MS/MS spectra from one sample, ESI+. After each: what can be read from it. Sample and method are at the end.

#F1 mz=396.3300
- 55.055[2]
- 57.070[36] [C4H9+]
- 69.070[4]
- 71.050[3]
- 71.086[41] [C5H11+]
- 81.070[8] [C6H9+]
- 83.086[10] [C6H11+]
- 85.029[9] [C4H5O2+]
- 85.101[49] [C6H13+]
- 86.105[2]
- 87.044[2]
- 89.060[100] [C4H9O2+]
- 93.070[5] [C7H9+]
- 95.086[7] [C7H11+]
- 97.101[2]
- 99.044[78] [C5H7O2+]
- 99.081[3]
- 99.117[4]
- 107.070[2]
- 107.086[2]
- 109.101[8] [C8H13+]
- 119.085[2]
- 121.102[2]
- 133.086[70] [C6H13O3+]
- 141.164[7] [C10H21+]
- 151.097[3]
- 151.111[2]
- 175.112[2]
- 177.112[13] [C8H17O4+]
- 193.122[2]
- 211.132[3]
- 239.149[34] [C10H23O6+ loss of C10H23N]
- 333.243[2]
- 337.237[3]
- 379.309[51]
- 380.310[3]
Likely formula C20H42O6 ([M+NH4]+, ion C20H46NO6+). Class: Organooxygen compounds. (p = 0.95). tR 5.1 min.
Candidates for C20H42O6 [M+NH4]+, with the chance of each: 2-[2-[2-[2-(2-decoxyethoxy)ethoxy]ethoxy]ethoxy]ethanol, CCCCCCCCCCOCCOCCOCCOCCOCCO 0.52; CCCCC(C)CCCCOCCOCCOCCOCCOCCO 0.06; CCCCCCC(C)CCOCCOCCOCCOCCOCCO 0.05; CC(C)CCCCCCCOCCOCCOCCOCCOCCO 0.04; CCCCCC(C)CCCOCCOCCOCCOCCOCCO 0.04; other 0.29

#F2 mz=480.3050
- 55.055[5] [C4H7+]
- 57.034[5] [C3H5O+]
- 57.070[6] [C4H9+]
- 62.061[2]
- 67.055[7] [C5H7+]
- 69.070[13] [C5H9+]
- 71.086[4] [C5H11+]
- 79.054[4]
- 81.070[14] [C6H9+]
- 83.086[11] [C6H11+]
- 85.101[3]
- 93.070[7] [C7H9+]
- 95.086[13] [C7H11+]
- 97.065[3]
- 97.101[8] [C7H13+]
- 99.081[2]
- 107.086[5] [C8H11+]
- 109.101[7] [C8H13+]
- 111.044[2]
- 111.080[2]
- 111.117[3]
- 119.086[2]
- 121.101[9] [C9H13+]
- 123.117[4]
- 129.055[3]
- 133.101[2]
- 135.117[7] [C10H15+]
- 149.133[4] [C11H17+]
- 161.133[2]
- 163.148[3]
- 247.242[2]
- 265.253[3]
- 308.296[3]
- 339.290[100] [C21H39O3+ loss of C2H8NO4P]
- 340.294[10]
- 447.347[2]
Ion formula C23H47NO7P+; adduct and structure open. (p = 1.00). tR 5.1 min.

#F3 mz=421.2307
- 55.979[2]
- 57.070[4]
- 69.071[2]
- 71.086[3]
- 81.070[4]
- 85.101[2]
- 86.097[3]
- 95.085[4]
- 119.086[2]
- 123.080[2]
- 141.088[3] [C6H14NaO2+]
- 146.982[35] [C2H5NaO4P+]
- 203.044[3] [C6H13NaO4P+]
- 221.055[12] [C6H15NaO5P+]
- 242.284[12]
- 321.143[29] [C12H27NaO6P+ loss of C6H12O]
- 421.232[100] [C18H39NaO7P+ (precursor)]
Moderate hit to Tri(butoxyethyl)phosphate, CCCCOCCOP(=O)(OCCOCCCC)OCCOCCCC; C18H39O7P as [M+Na]+. The formula is firmer than the structure. tR 5.3 min.

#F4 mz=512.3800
- 57.070[42] [C4H9+]
- 71.086[52] [C5H11+]
- 73.029[100] [C3H5O2+]
- 73.065[5] [C4H9O+]
- 75.093[4]
- 81.070[6] [C6H9+]
- 83.086[8] [C6H11+]
- 85.101[47] [C6H13+]
- 87.044[7] [C4H7O2+]
- 89.060[92] [C4H9O2+]
- 99.117[4] [C7H15+]
- 109.101[5] [C8H13+]
- 110.942[4]
- 112.840[3]
- 114.066[5]
- 117.091[7] [C6H13O2+]
- 133.086[47] [C6H13O3+]
- 140.069[4]
- 141.164[5] [C10H21+]
- 177.112[14] [C8H17O4+]
- 205.108[4] [C9H17O5+]
- 242.284[30] [C16H36N+]
- 326.334[4]
- 327.202[16] [C14H31O8+ loss of C11H23NO]
- 447.346[7]
- 449.380[4]
- 467.359[8] [C24H51O8+ loss of CH3NO]
- 487.586[4]
Ion formula C25H54NO9+; adduct and structure open. Class: Carboxylic acids and derivatives. (p = 0.91). tR 5.3 min.

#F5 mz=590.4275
- 57.070[19] [C4H9+]
- 71.086[38] [C5H11+]
- 85.101[20] [C6H13+]
- 87.044[12] [C4H7O2+]
- 89.060[100]
- 93.070[3]
- 121.065[19] [C8H9O+]
- 124.076[3]
- 131.071[2]
- 133.086[71]
- 147.080[10] [C10H11O+]
- 149.096[2]
- 163.112[2]
- 165.091[15] [C10H13O2+]
- 177.112[18]
- 180.102[70] [C10H14NO2+]
- 191.107[2]
- 209.118[4]
- 221.138[2]
- 242.284[3]
- 247.206[25] [C17H27O+]
- 291.232[26] [C19H31O2+]
- 299.139[62]
- 300.143[12]
- 301.154[73]
- 302.157[10]
- 303.170[16]
- 335.257[3]
- 359.203[2]
- 406.214[2]
- 447.259[3]
- 447.350[4]
- 465.222[3]
- 466.234[15]
- 467.236[3]
- 573.398[9] [C31H57O9+ loss of NH3]
Ion formula C31H60NO9+; adduct and structure open. (p = 0.93). tR 5.4 min.

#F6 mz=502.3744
- 57.070[18] [C4H9+]
- 59.050[3]
- 63.946[1]
- 69.070[2]
- 71.086[36] [C5H11+]
- 73.065[2]
- 85.101[22] [C6H13+]
- 87.044[8] [C4H7O2+]
- 89.060[100]
- 93.070[3]
- 105.987[1]
- 111.868[2]
- 121.065[49] [C8H9O+]
- 133.086[51]
- 135.081[2]
- 147.081[12] [C10H11O+]
- 149.096[8] [C10H13O+]
- 163.112[2]
- 165.091[33] [C10H13O2+]
- 177.113[13]
- 209.118[9] [C12H17O3+]
- 247.206[18] [C17H27O+]
- 291.232[25]
- 315.180[2]
- 359.207[32] [C18H31O7+ loss of C9H21N]
- 360.211[2]
- 445.706[2]
- 447.348[2]
- 485.348[12] [C27H49O7+ loss of NH3]
Ion formula C27H52NO7+; adduct and structure open. (p = 1.00). tR 5.4 min.

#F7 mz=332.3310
- 57.070[1]
- 58.066[19] [C3H8N+]
- 69.070[1]
- 71.086[2]
- 85.101[1]
- 89.060[1]
- 91.054[49] [C7H7+]
- 92.058[1]
- 95.085[1]
- 109.101[1]
- 119.085[1]
- 145.102[1]
- 240.269[25] [C16H34N+ loss of C7H8]
- 241.272[1]
- 332.331[100] [C23H42N+ (precursor)]
Ion formula C23H42N+; adduct and structure open. (p = 1.00). tR 5.4 min.

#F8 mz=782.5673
- 55.055[1]
- 57.034[2]
- 57.070[6] [C4H9+]
- 58.892[1]
- 59.050[12] [C3H7O+]
- 67.055[2]
- 69.070[6] [C5H9+]
- 71.073[2]
- 71.086[9] [C5H11+]
- 81.070[9] [C6H9+]
- 83.086[5] [C6H11+]
- 84.886[1]
- 85.101[5] [C6H13+]
- 86.097[42] [C5H12N+]
- 87.044[8] [C4H7O2+]
- 93.070[1]
- 95.086[12] [C7H11+]
- 97.101[4] [C7H13+]
- 107.086[1]
- 109.101[2]
- 121.102[2]
- 122.023[1]
- 135.117[2]
- 141.118[1]
- 146.982[100] [C2H5NaO4P+]
- 156.865[1]
- 184.074[16]
- 467.255[2]
- 471.429[1]
- 577.523[9]
- 599.501[21]
- 697.060[1]
- 723.492[9] [C39H73NaO8P+ loss of C3H9N]
- 782.564[6] [C42H82NNaO8P+ (precursor)]
[M+Na]+ of PC 34:1, C42H82NO8P. (p = 0.92). tR 5.6 min.

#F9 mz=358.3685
- 57.071[2] [C4H9+]
- 60.081[2]
- 67.055[1] [C5H7+]
- 70.066[3]
- 71.086[1] [C5H11+]
- 81.070[6] [C6H9+]
- 83.086[1] [C6H11+]
- 85.029[3]
- 88.076[9]
- 94.956[1]
- 95.086[6] [C7H11+]
- 95.091[1]
- 99.044[1]
- 102.091[1]
- 106.086[7]
- 109.101[1] [C8H13+]
- 110.933[1]
- 133.102[1]
- 137.132[5] [C10H17+]
- 145.050[1]
- 155.143[3] [C10H19O+]
- 171.171[1]
- 340.358[5] [C22H46NO+ loss of H2O]
- 358.368[100] [C22H48NO2+ (precursor)]
Ion formula C22H48NO2+; adduct and structure open. (p = 1.00). tR 5.7 min.

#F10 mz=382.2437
- 59.050[11] [C3H7O+]
- 87.044[100] [C4H7O2+]
- 129.048[3]
- 145.043[4]
- 203.128[2]
- 224.030[2]
Likely formula C17H32O8 ([M+NH4]+, ion C17H36NO8+). (p = 0.97). tR 6.1 min.

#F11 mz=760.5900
- 57.034[3]
- 59.050[10] [C3H7O+]
- 60.081[2]
- 86.097[10] [C5H12N+]
- 87.044[5] [C4H7O2+]
- 117.091[2]
- 125.000[3]
- 184.074[100] [C5H15NO4P+]
- 185.077[1]
Ion formula C42H83NO8P+; adduct and structure open. (p = 0.96). tR 6.2 min.

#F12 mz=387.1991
- 52.912[1]
- 64.978[3]
- 89.060[3] [C4H9O2+]
- 90.977[2]
- 116.929[1]
- 133.087[2] [C6H13O3+]
- 250.136[2]
- 250.974[1]
- 254.202[2]
- 283.152[2] [C13H24NaO5+ loss of C4H8O3]
- 285.908[2]
- 341.193[13] [C16H30NaO6+ loss of CH2O2]
- 387.200[100] [C17H32NaO8+ (precursor)]
Ion formula C17H32NaO8+; adduct and structure open. Another ion of the same compound would help confirm this. (p = 0.94). tR 7.1 min.

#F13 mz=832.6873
- 56.050[3]
- 57.034[12] [C3H5O+]
- 57.071[5] [C4H9+]
- 59.050[35] [C3H7O+]
- 60.045[90] [C2H6NO+]
- 69.070[3]
- 71.086[3]
- 81.070[4]
- 83.086[4] [C6H11+]
- 86.060[8] [C4H8NO+]
- 87.044[8] [C4H7O2+]
- 91.058[7]
- 93.070[3]
- 95.086[4]
- 97.101[3]
- 117.091[11] [C6H13O2+]
- 121.101[4]
- 175.133[3]
- 224.030[4]
- 252.270[13] [C17H34N+]
- 264.269[51] [C18H34N+]
- 265.252[14] [C18H33O+]
- 270.279[3]
- 282.279[100] [C18H36NO+]
- 283.283[5]
- 285.010[3]
- 299.062[4]
- 300.289[28] [C18H38NO2+]
- 355.073[8]
- 370.367[7] [C23H48NO2+]
- 447.347[3]
- 616.602[3]
- 634.612[17] [C41H80NO3+ loss of C6H14O7]
- 652.625[73] [C41H82NO4+ loss of C6H12O6]
- 653.625[13] [C45H81O2+ loss of C2H13NO8]
- 670.636[15] [C41H84NO5+ loss of C6H10O5]
[M+H]+ of HexCer 41:0;O4, C47H93NO10. (p = 0.91). tR 7.6 min.

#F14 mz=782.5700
- 55.055[2]
- 57.070[8] [C4H9+]
- 59.050[3]
- 67.055[3]
- 69.070[5] [C5H9+]
- 71.073[3]
- 71.086[5] [C5H11+]
- 81.070[7] [C6H9+]
- 83.086[7] [C6H11+]
- 85.101[3]
- 86.097[38] [C5H12N+]
- 87.044[5] [C4H7O2+]
- 90.977[2]
- 93.070[1]
- 95.086[9] [C7H11+]
- 97.101[3]
- 107.086[1]
- 109.101[4] [C8H13+]
- 121.102[2]
- 123.117[3]
- 146.982[100] [C2H5NaO4P+]
- 184.073[2]
- 264.270[1]
- 467.256[1]
- 577.519[7]
- 578.523[2]
- 599.502[17]
- 600.507[4]
- 723.492[9] [C39H73NaO8P+ loss of C3H9N]
- 724.498[2]
- 782.571[6] [C42H82NNaO8P+ (precursor)]
[M+Na]+ of PC 34:1, C42H82NO8P. (p = 0.93). tR 7.7 min.

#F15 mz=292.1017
- 60.045[34] [C2H6NO+]
- 81.033[8] [C5H5O+]
- 84.045[11] [C4H6NO+]
- 85.029[7] [C4H5O2+]
- 93.070[8] [C7H9+ loss of C4H9NO8]
- 103.039[9] [C4H7O3+ loss of C7H11NO5]
- 107.086[8] [C8H11+ loss of C3H7NO8]
- 110.060[9] [C6H8NO+ loss of C5H10O7]
- 112.039[30] [C5H6NO2+ loss of C6H12O6]
- 120.044[7] [C7H6NO+ loss of C4H12O7]
- 121.029[100] [C7H5O2+ loss of C4H13NO6]
- 123.044[22] [C7H7O2+ loss of C4H11NO6]
- 126.055[11] [C6H8NO2+ loss of C5H10O6]
- 130.050[20] [C5H8NO3+ loss of C6H10O5]
- 135.081[7] [C9H11O+ loss of C2H7NO7]
- 136.039[9] [C7H6NO2+ loss of C4H12O6]
- 138.055[10] [C7H8NO2+ loss of C4H10O6]
- 150.055[20] [C8H8NO2+ loss of C3H10O6]
- 151.039[28] [C8H7O3+ loss of C3H11NO5]
- 154.050[17] [C7H8NO3+ loss of C4H10O5]
- 166.050[7] [C8H8NO3+ loss of C3H10O5]
- 167.034[66] [C8H7O4+ loss of C3H11NO4]
- 168.066[7] [C8H10NO3+ loss of C3H8O5]
- 172.061[8] [C7H10NO4+ loss of C4H8O4]
- 178.050[9] [C9H8NO3+ loss of C2H10O5]
- 179.035[22] [C9H7O4+ loss of C2H11NO4]
- 186.075[7] [C8H12NO4+ loss of C3H6O4]
- 196.061[19] [C9H10NO4+ loss of C2H8O4]
- 197.044[44] [C9H9O5+ loss of C2H9NO3]
- 197.081[51] [C10H13O4+ loss of CH5NO4]
- 214.070[12] [C9H12NO5+ loss of C2H6O3]
- 232.082[51] [C9H14NO6+ loss of C2H4O2]
- 255.211[21]
- 273.185[9]
- 274.092[48] [C11H16NO7+ loss of H2O]
- 292.103[12] [C11H18NO8+ (precursor)]
Ion formula C11H18NO8+; adduct and structure open. (p = 0.99). tR 8.6 min.

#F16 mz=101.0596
- 55.018[11] [C3H3O+ loss of C2H6O]
- 55.030[5]
- 55.055[100] [C4H7+ loss of CH2O2]
- 56.050[42]
- 56.965[9]
- 57.034[2]
- 57.070[2]
- 57.935[2]
- 58.029[1]
- 59.050[34] [C3H7O+ loss of C2H2O]
- 59.061[47]
- 59.931[6]
- 60.045[7]
- 60.081[2]
- 72.045[8]
- 72.081[1]
- 73.011[3]
- 73.029[14] [C3H5O2+ loss of C2H4]
- 73.065[1]
- 74.060[5]
- 75.946[1]
- 79.018[6]
- 82.029[1]
- 82.065[3]
- 83.013[2]
- 83.024[12]
- 83.049[41] [C5H7O+ loss of H2O]
- 83.086[3]
- 84.044[8]
- 85.029[3]
- 89.002[27]
- 90.001[3]
- 97.008[1]
- 98.007[19]
- 101.060[28] [C5H9O2+ (precursor)]
Likely formula C5H8O2 ([M+H]+, ion C5H9O2+). (p = 0.94). tR 8.9 min.
Candidates for C5H8O2 [M+H]+, with the chance of each: 5-valerolactone, O=C1CCCCO1 0.25; pent-2-enoic acid, CCC=CC(=O)O 0.11; 4-ethyloxetan-2-one, CCC1CC(=O)O1 0.03; Cyclobutanecarboxylic acid, O=C(O)C1CCC1 0.03; other 0.58

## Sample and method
Organism or sample type: Homo sapiens
Instrument: Q Exactive
Clinical group: healthy
Method: C18 positive ESI, Q Exactive
Extract: methanol
Material: urine
Data set: Amerindians UrbanizationGradient
Keywords: feces, urine, skin, urban
MassIVE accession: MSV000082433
